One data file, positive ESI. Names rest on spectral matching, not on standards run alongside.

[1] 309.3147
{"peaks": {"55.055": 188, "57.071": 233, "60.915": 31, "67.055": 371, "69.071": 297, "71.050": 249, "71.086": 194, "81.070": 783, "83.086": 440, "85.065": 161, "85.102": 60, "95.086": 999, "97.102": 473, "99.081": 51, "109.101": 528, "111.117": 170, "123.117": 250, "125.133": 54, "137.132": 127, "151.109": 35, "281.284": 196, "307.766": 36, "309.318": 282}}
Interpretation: Composition C21H41O+; not identified further. Eluted at 6.8 min.
Peaks:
  309.318 precursor
  281.284 C19H37O+ (C2H4 lost)
  137.132 C10H17+
  125.133 C9H17+
  123.117 C9H15+
  111.117 C8H15+
  109.101 C8H13+
  99.081 C6H11O+
  97.102 C7H13+
  95.086 C7H11+
  85.102 C6H13+
  85.065 C5H9O+
  83.086 C6H11+
  81.070 C6H9+
  71.086 C5H11+
  71.050 C4H7O+
  69.071 C5H9+
  67.055 C5H7+
  57.071 C4H9+
  55.055 C4H7+

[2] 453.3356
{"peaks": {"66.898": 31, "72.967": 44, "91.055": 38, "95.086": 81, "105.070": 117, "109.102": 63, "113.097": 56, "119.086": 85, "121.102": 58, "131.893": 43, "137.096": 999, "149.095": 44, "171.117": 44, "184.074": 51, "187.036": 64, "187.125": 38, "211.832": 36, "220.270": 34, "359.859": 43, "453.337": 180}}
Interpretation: Composition C30H45O3+; not identified further. Eluted at 6.8 min.
Peaks:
  453.337 precursor
  171.117 C13H15+
  149.095 C10H13O+
  137.096 C9H13O+
  121.102 C9H13+
  119.086 C9H11+
  113.097 C7H13O+
  109.102 C8H13+
  105.070 C8H9+
  95.086 C7H11+

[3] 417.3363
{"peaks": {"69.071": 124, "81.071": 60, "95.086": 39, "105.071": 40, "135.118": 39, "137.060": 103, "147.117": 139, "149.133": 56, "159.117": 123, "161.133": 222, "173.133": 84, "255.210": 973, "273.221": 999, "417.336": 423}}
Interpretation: [M+H]+, C27H44O3, CC1CCC2(OC1)OC1CC3C4CCC5CC(O)CCC5(C)C4CCC3(C)C1C2C, Tigogenin [level 2]. Belongs to Lipids and lipid-like molecules > Prenol lipids. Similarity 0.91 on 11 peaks. Eluted at 6.9 min.
Peaks:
  417.336 precursor
  273.221 C19H29O+
  255.210 C19H27+
  173.133 C13H17+
  161.133 C12H17+
  159.117 C12H15+
  147.117 C11H15+
  135.118 C10H15+
  105.071 C8H9+
  95.086 C7H11+
  69.071 C5H9+

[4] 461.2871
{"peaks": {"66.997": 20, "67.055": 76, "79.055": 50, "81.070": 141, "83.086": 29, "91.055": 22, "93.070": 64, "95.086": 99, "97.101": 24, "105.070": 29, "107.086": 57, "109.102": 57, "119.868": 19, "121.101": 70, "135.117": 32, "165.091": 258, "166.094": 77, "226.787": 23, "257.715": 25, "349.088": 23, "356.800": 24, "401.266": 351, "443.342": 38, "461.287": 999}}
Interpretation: Ion C25H42NaO6+, likely [M+Na]+ of C25H42O6; structure open. Eluted at 6.9 min.
Peaks:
  461.287 precursor
  401.266 C23H38NaO4+ (C2H4O2 lost)
  165.091 C10H13O2+
  135.117 C10H15+
  121.101 C9H13+
  109.102 C8H13+
  107.086 C8H11+
  105.070 C8H9+
  97.101 C7H13+
  95.086 C7H11+
  93.070 C7H9+
  91.055 C7H7+
  83.086 C6H11+
  81.070 C6H9+
  79.055 C6H7+
  67.055 C5H7+

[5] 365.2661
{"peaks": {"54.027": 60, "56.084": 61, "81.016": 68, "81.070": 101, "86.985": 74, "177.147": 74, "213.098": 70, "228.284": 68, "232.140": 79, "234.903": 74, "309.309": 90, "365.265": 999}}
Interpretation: No annotation. Eluted at 7.0 min.

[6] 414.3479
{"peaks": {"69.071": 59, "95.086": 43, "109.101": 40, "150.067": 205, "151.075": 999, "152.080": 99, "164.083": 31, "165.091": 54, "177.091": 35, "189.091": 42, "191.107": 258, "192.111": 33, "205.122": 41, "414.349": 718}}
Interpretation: No confident match or formula. Eluted at 6.9 min.

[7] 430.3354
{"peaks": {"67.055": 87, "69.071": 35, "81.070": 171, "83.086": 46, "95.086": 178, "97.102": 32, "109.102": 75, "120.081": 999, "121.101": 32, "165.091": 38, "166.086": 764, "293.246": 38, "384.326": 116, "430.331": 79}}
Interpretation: No annotation. Eluted at 6.8 min.

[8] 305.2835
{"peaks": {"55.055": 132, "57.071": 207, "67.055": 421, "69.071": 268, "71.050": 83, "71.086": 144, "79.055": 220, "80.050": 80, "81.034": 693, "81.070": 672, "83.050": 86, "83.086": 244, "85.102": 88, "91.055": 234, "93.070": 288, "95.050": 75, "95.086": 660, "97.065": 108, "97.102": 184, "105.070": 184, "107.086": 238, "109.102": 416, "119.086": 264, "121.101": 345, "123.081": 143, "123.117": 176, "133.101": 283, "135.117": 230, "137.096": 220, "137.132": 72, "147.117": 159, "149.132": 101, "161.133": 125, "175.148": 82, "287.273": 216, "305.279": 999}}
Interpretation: No confident match or formula. Eluted at 6.8 min.

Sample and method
Species: Homo sapiens
Mass spectrometer: Q Exactive
Material: feces
Method: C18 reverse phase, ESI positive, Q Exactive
Treatment: anti-inflammatory diet
Time: visit T2
Extract: methanol-water (1:1)
Clinical group: rheumatoid arthritis
Project: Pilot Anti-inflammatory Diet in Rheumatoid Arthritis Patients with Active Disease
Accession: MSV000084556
